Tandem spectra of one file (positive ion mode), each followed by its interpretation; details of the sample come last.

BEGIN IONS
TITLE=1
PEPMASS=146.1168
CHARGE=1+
84.0436 100 C4H6NO+ (loss of C3H10O)
84.0801 50 C5H10N+ (loss of C2H6O2)
100.1116 34 C6H14N+ (loss of CH2O2)
87.0433 30 C4H7O2+ (loss of C3H9N)
85.0884 16
113.0283 14
146.1161 10 precursor
98.0956 8 C6H12N+ (loss of CH4O2)
85.0478 8
144.1014 8
102.0548 5 C4H8NO2+ (loss of C3H8)
112.0200 4
70.0652 4
88.0423 3
END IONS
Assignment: Composition C7H16NO2+; not identified further. Likely class: Carboxylic acids and derivatives. Estimated probability 1.00. It comes off at 0.3 min.

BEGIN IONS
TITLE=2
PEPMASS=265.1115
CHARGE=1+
122.0705 100 C6H8N3+
144.0473 44 C6H10NOS+
81.0450 10 C4H5N2+
123.0749 8
136.0620 7
84.0798 3
126.0359 3
146.0441 3
136.0397 3
136.9306 3
132.0653 3
110.0690 2
96.0442 2
130.0484 2
END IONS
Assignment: Composition C12H17N4OS+; not identified further. Likely class: Diazines. Estimated probability 1.00. It comes off at 0.3 min.

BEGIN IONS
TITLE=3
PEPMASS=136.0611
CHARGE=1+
119.0345 100 C5H3N4+ (loss of NH3)
136.0609 35 precursor
110.0338 29
92.0237 17 C4H2N3+ (loss of CH4N2)
93.0445 15
94.0393 13 C4H4N3+ (loss of CH2N2)
91.0539 8
121.0401 8
120.0374 5
107.0481 4
109.0504 4 C4H5N4+ (loss of HCN)
82.0391 3 C3H4N3+ (loss of C2H2N2)
120.0183 3
67.0292 2 C3H3N2+ (loss of C2H3N3)
END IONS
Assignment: Level 3: C5H5N5 | [M+H]+ | Adenine or isomer | Nc1nc[nH]c2ncnc1-2. (Organoheterocyclic compounds > Imidazopyrimidines). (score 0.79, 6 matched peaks). It comes off at 0.3 min.

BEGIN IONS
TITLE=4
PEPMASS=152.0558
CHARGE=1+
135.0292 100 C5H3N4O+ (loss of NH3)
110.0337 22 C4H4N3O+ (loss of CH2N2)
152.0553 16 precursor
136.0332 8
123.0688 5
94.0642 5
136.0161 4
END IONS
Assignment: Composition C5H6N5O+; not identified further. Estimated probability 1.00. It comes off at 0.4 min.

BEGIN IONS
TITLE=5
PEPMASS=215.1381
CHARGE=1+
198.1120 100 C10H16NO3+ (loss of NH3)
116.0708 48 C5H10NO2+ (loss of C5H9NO)
70.0643 40 C4H8N+
84.0799 16 C5H10N+
114.0544 14 C5H8NO2+
199.1160 10
100.0749 8 C5H10NO+
84.9579 6
110.0684 5
95.0595 5 C5H7N2+
130.0620 5
171.0887 5
125.0677 4
168.0648 4
END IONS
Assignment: Ion C10H19N2O3+, likely [M+H]+ of C10H18N2O3; structure open. Likely class: Carboxylic acids and derivatives. Estimated probability 0.94. It comes off at 0.4 min.

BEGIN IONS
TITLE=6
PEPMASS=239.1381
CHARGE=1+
150.0543 100 C8H8NO2+ (loss of C4H11NO)
102.0910 18 C5H12NO+
151.0568 12
192.0860 9
176.0683 8
136.0744 8 C8H10NO+
120.0789 8
164.0701 6 C9H10NO2+ (loss of C3H9NO)
84.0808 5 C5H10N+
194.0791 5
137.0458 4
148.0396 3
130.0654 3
119.0485 3
END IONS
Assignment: Ion C12H19N2O3+, likely [M+H]+ of C12H18N2O3; structure open. Likely class: Benzene and substituted derivatives. Estimated probability 0.92. It comes off at 0.5 min.

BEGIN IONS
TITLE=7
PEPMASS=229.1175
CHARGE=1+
184.0960 100 C9H14NO3+ (loss of CH3NO)
175.0381 40
213.0544 26
212.0909 25 C10H14NO4+ (loss of NH3)
214.0608 17
116.0683 15
147.0465 14
187.0386 13
159.0433 11
69.0698 11 C5H9+
107.0491 11 C7H7O+
70.0650 10 C4H8N+
211.0754 8
176.0452 7
END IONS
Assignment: Ion C10H17N2O4+, likely [M+H]+ of C10H16N2O4; structure open. Likely class: Carboxylic acids and derivatives. Estimated probability 0.91. It comes off at 0.6 min.
Candidates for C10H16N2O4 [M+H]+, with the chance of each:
  22% NC(=O)CCCC(=O)N1CCCC1C(=O)O (in silico)
  4% CC(CC(N)=O)C(=O)N1CCCC1C(=O)O
  74% none of these

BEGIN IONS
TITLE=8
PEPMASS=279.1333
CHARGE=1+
136.0750 100 C8H10NO+
119.0480 20 C8H7O+
91.0534 14 C7H7+
116.0697 14 C5H10NO2+
110.0691 10
70.0637 7
72.0797 6 C4H10N+
85.0384 5
176.0667 5
84.0788 5
123.0788 5
107.0473 5
215.1404 4
84.0433 4 C4H6NO+
END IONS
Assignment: Formula C14H18N2O4, ion [M+H]+. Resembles tyrosyl-proline (NC(Cc1ccc(O)cc1)C(=O)N1CCCC1C(=O)O) but not peak for peak; possibly an isomer. Class: Organic acids and derivatives > Carboxylic acids and derivatives. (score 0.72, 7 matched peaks). It comes off at 0.7 min.

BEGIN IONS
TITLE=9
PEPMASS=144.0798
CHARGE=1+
144.0796 100 precursor
115.0535 97 C9H7+ (loss of CH3N)
117.0567 44 C8H7N+•
91.0535 23 C7H7+ (loss of C3H3N)
142.0641 23
116.0592 16
127.0542 16 C10H7+ (loss of NH3)
128.0516 11
129.0545 7
77.0388 6 C6H5+ (loss of C4H5N)
90.0457 6
118.0638 5 C8H8N+ (loss of C2H2)
89.0382 5 C7H5+ (loss of C3H5N)
103.0483 3
END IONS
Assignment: Composition C10H10N+; not identified further. Likely class: Indoles and derivatives. Estimated probability 1.00. It comes off at 1.2 min.

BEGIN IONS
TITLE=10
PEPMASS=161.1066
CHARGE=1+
144.0796 100 C10H10N+ (loss of NH3)
143.0723 48 C10H9N+•
117.0686 23 C9H9+ (loss of CH4N2)
115.0534 18 C9H7+ (loss of CH6N2)
155.0603 12
144.0439 11
145.0834 8
91.0542 7 C7H7+ (loss of C3H6N2)
128.0489 6
116.0580 4
127.0532 4
103.0544 3
145.0630 3
142.0626 3
END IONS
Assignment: Composition C10H13N2+; not identified further. Likely class: Indoles and derivatives. Estimated probability 1.00. It comes off at 1.2 min.

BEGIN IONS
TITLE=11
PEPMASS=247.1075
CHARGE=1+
156.0802 100 C11H10N+ (loss of C2H5NO3)
129.0695 32 C10H9+
144.0821 26
157.0833 16
132.0801 15 C9H10N+
146.0585 13 C9H8NO+
245.1199 13
187.0372 12 C11H7O3+ (loss of C2H8N2)
170.0575 11
118.0651 10 C8H8N+
130.0657 10
184.0752 10 C12H10NO+ (loss of CH5NO2)
107.0543 9
143.0717 9
END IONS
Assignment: Ion C13H15N2O3+, likely [M+H]+ of C13H14N2O3; structure open. Estimated probability 0.96. It comes off at 1.4 min.
Candidates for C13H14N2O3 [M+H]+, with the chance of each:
  38% O=C(O)C1Cc2c([nH]c3ccccc23)C(CO)N1
  4% 3-(2-acetyl-1H-indol-3-yl)-2-aminopropanoic acid, CC(=O)c1[nH]c2ccccc2c1CC(N)C(=O)O
  3% 3-(3-acetylindol-3-yl)-2-aminopropanoic acid, CC(=O)C1(CC(N)C(=O)O)C=Nc2ccccc21
  55% none of these

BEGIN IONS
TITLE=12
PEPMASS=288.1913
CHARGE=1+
129.1011 100 C6H13N2O+
72.0798 46 C4H10N+
86.0955 16 C5H12N+
132.1010 9 C6H14NO2+
157.0928 6
130.1054 3
231.1692 3
163.0385 2
120.0821 2
END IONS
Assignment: Ion C13H26N3O4+, likely [M+H]+ of C13H25N3O4; structure open. Likely class: Carboxylic acids and derivatives. Estimated probability 0.99. It comes off at 2.3 min.
Candidates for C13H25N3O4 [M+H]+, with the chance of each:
  32% Gly-Val-Leu, CC(C)CC(NC(=O)C(NC(=O)CN)C(C)C)C(=O)O
  7% Gly-Val-Ile, CCC(C)C(NC(=O)C(NC(=O)CN)C(C)C)C(=O)O
  61% none of these

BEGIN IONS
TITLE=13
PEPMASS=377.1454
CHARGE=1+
243.0870 100 C12H11N4O2+ (piece *n1c2nc(=O)[nH]c(=O)c-2nc2cc(C)c(C)cc21)
377.1451 29 precursor
244.0895 15
172.0867 13 C10H10N3+
200.0811 9 C11H10N3O+
216.0755 9 C11H10N3O2+
198.0647 8 C11H8N3O+
359.1345 7 C17H19N4O5+ (loss of H2O)
86.0951 7 C5H12N+
120.0811 6 C8H10N+
174.0565 5
130.0832 5
70.0651 4 C4H8N+
136.0741 4
END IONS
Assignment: [M+H]+ of C17H20N4O6: Riboflavin, Cc1cc2nc3c(=O)[nH]c(=O)nc-3n(CC(O)C(O)C(O)CO)c2cc1C. Likely class: Pteridines and derivatives. Estimated probability 0.91. It comes off at 2.8 min.
Candidates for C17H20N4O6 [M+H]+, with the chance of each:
  91% Riboflavin, Cc1cc2nc3c(=O)[nH]c(=O)nc-3n(CC(O)C(O)C(O)CO)c2cc1C
  9% none of these

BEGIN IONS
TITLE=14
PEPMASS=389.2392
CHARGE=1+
173.1279 100 C8H17N2O2+
86.0958 37 C5H12N+
201.1222 17 C9H17N2O3+
189.1228 16 C8H17N2O3+
174.1312 9
128.1069 6 C7H14NO+
164.0334 4
199.1791 3
87.0548 3
224.0540 2
110.0709 2
87.0988 2
END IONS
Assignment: Ion C17H33N4O6+, likely [M+H]+ of C17H32N4O6; structure open. Likely class: Polypeptides. Estimated probability 0.97. It comes off at 2.8 min.
Candidates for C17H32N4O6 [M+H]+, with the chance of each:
  12% CC(C)CC(NC(=O)C(N)CO)C(=O)NC(CC(C)C)C(=O)NCC(=O)O (in silico)
  3% CCC(C)C(NC(=O)C(N)CO)C(=O)NC(CC(C)C)C(=O)NCC(=O)O (in silico)
  85% none of these

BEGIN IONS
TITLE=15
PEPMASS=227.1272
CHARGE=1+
121.1003 100 C9H13+
163.1105 35 C11H15O+ (loss of CH2O2 + H2O)
149.0947 29 C10H13O+ (loss of C2H6O3)
135.1165 28 C10H15+ (loss of C2H4O4)
93.0700 27 C7H9+
119.0856 20 C9H11+
107.0847 18 C8H11+
145.0997 18 C11H13+ (loss of CH6O4)
191.1059 18 C12H15O2+ (loss of 2 H2O)
214.0639 15
131.0858 15 C10H11+ (loss of C2H8O4)
105.0677 11
175.0405 9
213.0542 8
END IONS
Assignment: Ion C12H19O4+, likely [M+H]+ of C12H18O4; structure open. Estimated probability 0.91. It comes off at 3.0 min.
Candidates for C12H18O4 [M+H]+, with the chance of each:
  16% 12-hydroxyjasmonic acid, O=C(O)CC1CCC(=O)C1CC=CCCO
  10% 5-[4-(5-oxooxolan-2-yl)butyl]oxolan-2-one, O=C1CCC(CCCCC2CCC(=O)O2)O1
  3% 3-(2-oxo-1-oxaspiro[4.5]decan-4-yl)propanoic acid, O=C(O)CCC1CC(=O)OC12CCCCC2
  71% none of these

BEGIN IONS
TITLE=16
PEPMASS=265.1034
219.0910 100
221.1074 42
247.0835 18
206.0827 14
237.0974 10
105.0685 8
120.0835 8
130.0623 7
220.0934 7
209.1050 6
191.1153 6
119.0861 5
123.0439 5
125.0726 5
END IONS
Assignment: Not annotated. It comes off at 3.0 min.

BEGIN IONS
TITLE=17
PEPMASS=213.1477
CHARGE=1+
135.1156 100 C10H15+ (loss of C2H6O3)
93.0693 37 C7H9+
91.0549 32
133.0995 32
79.0535 30 C6H7+
151.1107 15 C10H15O+ (loss of C2H6O2)
109.0639 14 C7H9O+
105.0696 14 C8H9+
107.0840 12 C8H11+
84.9600 11
136.1194 9
97.0633 9
83.0461 7
195.1371 7 C12H19O2+ (loss of H2O)
END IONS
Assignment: Composition C12H21O3+; not identified further. Estimated probability 1.00. It comes off at 3.0 min.
Candidates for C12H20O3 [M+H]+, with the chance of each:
  19% Dihydrojasmonic Acid, CCCCCC1C(=O)CCC1CC(=O)O
  81% none of these

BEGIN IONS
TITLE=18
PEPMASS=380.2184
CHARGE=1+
187.1432 100 C9H19N2O2+
86.0961 23 C5H12N+
120.0802 21 C8H10N+
221.1263 15 C12H17N2O2+
142.1243 9
101.0713 7 C4H9N2O+
143.1178 7 C7H15N2O+
166.0854 7 C9H12NO2+
188.1474 6
215.1380 5 C10H19N2O3+
110.0703 5 C5H8N3+
147.1136 5
129.1014 4
74.0596 4
END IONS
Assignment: Ion C19H30N3O5+, likely [M+H]+ of C19H29N3O5; structure open. Likely class: Polypeptides. Estimated probability 0.95. It comes off at 3.2 min.
Candidates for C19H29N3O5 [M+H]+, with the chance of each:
  44% Thr-Ile-Phe, CCC(C)C(NC(=O)C(N)C(C)O)C(=O)NC(Cc1ccccc1)C(=O)O
  7% Thr-Leu-Phe, CC(C)CC(NC(=O)C(N)C(C)O)C(=O)NC(Cc1ccccc1)C(=O)O
  49% none of these

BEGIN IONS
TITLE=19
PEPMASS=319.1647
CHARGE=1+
246.1361 100 C14H18N2O2+•
257.1641 82 C16H21N2O+ (loss of CH2O3)
247.1440 42 C14H19N2O2+ (loss of C3H4O2)
301.1559 42
231.1100 36
213.1018 29 C13H13N2O+
283.1425 28 C17H19N2O2+ (loss of 2 H2O)
196.0957 27 C10H14NO3+
256.1322 20 C16H18NO2+ (loss of CH5NO2)
180.1005 19 C10H14NO2+
241.0968 17 C14H13N2O2+ (loss of C3H10O2)
227.1167 16 C14H15N2O+ (loss of C3H8O3)
242.1416 15
232.1172 15
END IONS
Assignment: Ion C17H23N2O4+, likely [M+H]+ of C17H22N2O4; structure open. Estimated probability 0.87. It comes off at 3.4 min.

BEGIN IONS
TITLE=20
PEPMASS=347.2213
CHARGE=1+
271.2048 100 C19H27O+ (loss of C2H4O3)
253.1955 96
254.2019 72 C19H26+•
159.1162 69 C12H15+
145.1013 33 C11H13+
161.1317 33 C12H17+
147.1159 30 C11H15+
272.2124 25 C19H28O+•
329.2116 20
160.1221 19
133.0999 18 C10H13+
239.1785 17 C18H23+
163.1107 17 C11H15O+
173.1310 16 C13H17+
END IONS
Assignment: Composition C21H31O4+; not identified further. Likely class: Steroids and steroid derivatives. Estimated probability 0.99. It comes off at 3.4 min.

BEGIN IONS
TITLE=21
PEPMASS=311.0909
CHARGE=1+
247.0746 100 C17H11O2+ (loss of CH2O2 + H2O)
248.0775 19
107.0481 17 C7H7O+
265.0847 15 C17H13O3+ (loss of CH2O2)
219.0790 14 C16H11O+ (loss of C2H4O4)
237.0898 13 C16H13O2+ (loss of C2H2O3)
221.0949 8 C16H13O+ (loss of C2H2O4)
145.0633 8 C10H9O+
275.0715 6
191.0841 5 C15H11+
231.0815 5
147.0436 4 C9H7O2+
249.0848 4
121.0289 4
END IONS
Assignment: Ion C18H15O5+, likely [M+H]+ of C18H14O5; structure open. Estimated probability 0.88. It comes off at 3.4 min.

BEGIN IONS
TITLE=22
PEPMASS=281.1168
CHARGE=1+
107.0481 100 C7H7O+
161.0595 69 C10H9O2+
145.0647 46 C10H9O+
281.1173 22 precursor
133.0642 21 C9H9O+
263.1060 18 C18H15O2+ (loss of H2O)
187.0743 17 C12H11O2+ (loss of C6H6O)
239.1070 16
159.0794 9 C11H11O+
162.0620 8
108.0513 7
146.0672 6
221.0959 6 C16H13O+ (loss of C2H4O2)
264.1170 5
END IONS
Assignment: Composition C18H17O3+; not identified further. Estimated probability 1.00. It comes off at 3.5 min.

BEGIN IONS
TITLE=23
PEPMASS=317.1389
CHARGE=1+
133.0638 100 C9H9O+
145.0634 75 C10H9O+
107.0485 71 C7H7O+
161.0590 56 C10H9O2+
187.0748 46 C12H11O2+
179.0698 31 C10H11O3+
263.1055 29 C18H15O2+ (loss of 3 H2O)
281.1185 22
239.1023 19
188.0746 17
224.0826 12 C15H12O2+•
162.0558 11
106.0723 11
137.0580 10 C8H9O2+
END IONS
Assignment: Ion C18H21O5+, likely [M+H]+ of C18H20O5; structure open. Estimated probability 0.92. It comes off at 3.5 min.

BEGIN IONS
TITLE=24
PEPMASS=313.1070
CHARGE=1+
267.1010 100 C17H15O3+ (loss of CH2O2)
249.0906 84 C17H13O2+ (loss of CH2O2 + H2O)
107.0486 57 C7H7O+
277.0847 54 C18H13O3+ (loss of 2 H2O)
225.0904 52 C15H13O2+ (loss of C3H4O3)
221.0954 48 C16H13O+ (loss of C2H4O4)
295.0956 33 C18H15O4+ (loss of H2O)
207.0797 24 C15H11O+
231.0804 23 C17H11O+ (loss of CH6O4)
173.0585 19 C11H9O2+
253.0850 16 C16H13O3+ (loss of C2H4O2)
268.1046 14
145.0646 14 C10H9O+
239.1067 13
END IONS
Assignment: Composition C18H17O5+; not identified further. Estimated probability 1.00. It comes off at 3.7 min.

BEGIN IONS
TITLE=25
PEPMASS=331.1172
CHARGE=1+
267.1014 100 C17H15O3+ (loss of CH2O2 + H2O)
249.0906 78 C17H13O2+ (loss of CH6O4)
225.0899 63 C15H13O2+
107.0486 50 C7H7O+
221.0957 46 C16H13O+
277.0848 45 C18H13O3+ (loss of 3 H2O)
295.0956 39 C18H15O4+ (loss of 2 H2O)
253.0857 27 C16H13O3+ (loss of C2H6O3)
207.0788 22 C15H11O+
231.0799 21 C17H11O+
271.0939 20 C16H15O4+ (loss of C2H4O2)
173.0603 17
145.0640 15 C10H9O+
226.0943 15
END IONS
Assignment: Ion C18H19O6+, likely [M+H]+ of C18H18O6; structure open. Estimated probability 0.99. It comes off at 3.7 min.

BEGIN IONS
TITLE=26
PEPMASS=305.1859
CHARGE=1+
180.1008 100 C10H14NO2+
138.0907 22 C8H12NO+
108.0799 17 C7H10N+
245.1655 16
121.0882 16 C8H11N+•
124.0750 15 C7H10NO+
120.0798 14 C8H10N+
166.0832 12
181.1050 11
162.0919 10
95.0835 7
96.0444 5 C5H6NO+
246.1682 4
167.0926 4
END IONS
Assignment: Composition C17H25N2O3+; not identified further. Estimated probability 0.98. It comes off at 3.7 min.

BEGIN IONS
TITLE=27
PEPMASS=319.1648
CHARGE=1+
148.0751 100 C9H10NO+
166.0856 62 C9H12NO2+
194.0810 53 C10H12NO3+
134.0589 25 C8H8NO+
176.0699 19 C10H10NO2+
149.0794 11
135.0671 10
167.0894 7
106.0651 6 C7H8N+
132.0805 5 C9H10N+
259.1432 5 C15H19N2O2+ (loss of C2H4O2)
195.0824 4
124.0764 4
273.1616 3
END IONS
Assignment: Ion C17H23N2O4+, likely [M+H]+ of C17H22N2O4; structure open. Estimated probability 0.88. It comes off at 3.8 min.

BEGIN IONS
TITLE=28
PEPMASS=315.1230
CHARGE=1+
133.0639 100 C9H9O+
123.0435 36 C7H7O2+
148.0757 31
145.0644 24 C10H9O+
107.0483 17 C7H7O+
105.0696 16 C8H9+
166.0860 15
134.0637 14
165.0534 10 C9H9O3+
149.0592 8 C9H9O2+
194.0800 8
161.0590 8 C10H9O2+
279.1018 8
124.0471 7
END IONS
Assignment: Ion C18H19O5+, likely [M+H]+ of C18H18O5; structure open. Likely class: Furanoid lignans. Estimated probability 0.91. It comes off at 3.8 min.
Candidates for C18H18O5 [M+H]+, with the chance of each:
  21% 5-Hydroxyenterolactone, O=C1OCC(Cc2cccc(O)c2)C1Cc1cc(O)cc(O)c1
  10% 4'-Hydroxyenterolactone, O=C1OCC(Cc2ccc(O)c(O)c2)C1Cc1cccc(O)c1
  8% 4-Hydroxyenterolactone, O=C1OCC(Cc2cccc(O)c2)C1Cc1ccc(O)c(O)c1
  4% 2-Hydroxyenterolactone, O=C1OCC(Cc2cccc(O)c2)C1Cc1cccc(O)c1O
  4% 6-Hydroxyenterolactone, O=C1OCC(Cc2cccc(O)c2)C1Cc1cc(O)ccc1O
  53% none of these

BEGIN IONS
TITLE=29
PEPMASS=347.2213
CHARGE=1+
253.1940 100 C19H25+ (loss of C2H6O4)
254.2013 90 C19H26+•
271.2057 58
159.1162 47 C12H15+
147.1152 42 C11H15+
145.1004 35 C11H13+
329.2106 30 C21H29O3+ (loss of H2O)
161.1315 22 C12H17+
255.2061 21
239.1785 20 C18H23+
272.2093 18
157.1001 16 C12H13+
133.1004 15 C10H13+
160.1230 14 C12H16+•
END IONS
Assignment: Composition C21H31O4+; not identified further. Likely class: Steroids and steroid derivatives. Estimated probability 0.99. It comes off at 3.8 min.

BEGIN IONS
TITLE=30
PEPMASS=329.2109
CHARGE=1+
254.2016 100 C19H26+•
253.1942 80 C19H25+ (loss of C2H4O3)
147.1164 53 C11H15+
145.1003 33 C11H13+
239.1801 28
159.1163 27 C12H15+
329.2114 25 precursor
157.1007 22 C12H13+
255.2076 19
239.0702 15
144.0900 15
233.1165 15 C14H17O3+ (loss of C7H12)
171.1151 13 C13H15+
105.0702 13 C8H9+
END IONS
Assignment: Composition C21H29O3+; not identified further. Likely class: Steroids and steroid derivatives. Estimated probability 1.00. May be an in-source fragment of scan 29. It comes off at 3.8 min.

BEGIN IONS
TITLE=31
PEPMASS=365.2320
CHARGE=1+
253.1950 100 C19H25+
254.2010 94 C19H26+•
271.2045 46 C19H27O+ (loss of C2H6O4)
159.1164 37 C12H15+
329.2105 36 C21H29O3+ (loss of 2 H2O)
255.2071 32
147.1153 31 C11H15+
145.0996 25 C11H13+
133.0998 24 C10H13+
131.0846 23 C10H11+
173.1313 22 C13H17+
161.1320 20 C12H17+
272.2108 19
185.1316 19 C14H17+
END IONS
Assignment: Composition C21H33O5+; not identified further. Another ion of the same compound would help confirm this. Estimated probability 0.95. It comes off at 3.9 min.

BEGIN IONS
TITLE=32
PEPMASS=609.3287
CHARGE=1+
466.2340 100 C31H32NO3+
467.2406 64 C28H35O6+
468.2476 46 C26H34N3O5+
359.1605 46 C22H21N3O2+•
591.3179 36
360.1645 18
592.3203 16
344.1722 14 C19H24N2O4+•
343.1660 14
469.2513 13
299.1389 7 C17H19N2O3+
485.2528 6 C28H37O7+
331.1670 6 C23H23O2+
484.2428 5 C26H34N3O6+
END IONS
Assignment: Ion C33H45N4O7+, likely [M+H]+ of C33H44N4O7; structure open. Likely class: Tetrapyrroles and derivatives. Estimated probability 0.98. It comes off at 3.9 min.

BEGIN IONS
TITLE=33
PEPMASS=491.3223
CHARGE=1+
185.1647 100 C10H21N2O+
120.0796 54 C8H10N+
279.1693 49 C15H23N2O3+
86.0962 38 C5H12N+
213.1593 38 C11H21N2O2+
166.0858 20 C9H12NO2+
206.0791 17 C9H10N4O2+•
233.1627 15 C14H21N2O+
186.1680 15
491.3206 15 precursor
87.1001 12
180.0979 12 C5H14N3O4+
72.0807 11 C4H10N+
162.0895 11 C8H10N4+•
END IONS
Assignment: Ion C26H43N4O5+, likely [M+H]+ of C26H42N4O5; structure open. Likely class: Polypeptides. Estimated probability 0.93. It comes off at 3.9 min.

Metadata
Sample origin: Mus musculus
Acquired on: maXis
Study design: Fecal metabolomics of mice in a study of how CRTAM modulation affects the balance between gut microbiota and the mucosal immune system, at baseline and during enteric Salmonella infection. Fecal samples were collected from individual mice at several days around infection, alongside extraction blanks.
Sample: material: feces; sex: female; treatment: Salmonella infection; method: C18 reverse phase, positive ESI, Bruker maXis Impact; time: day 10; health: healthy; extract: 50% methanol
Dataset: SEED - Mouse Fecal Samples
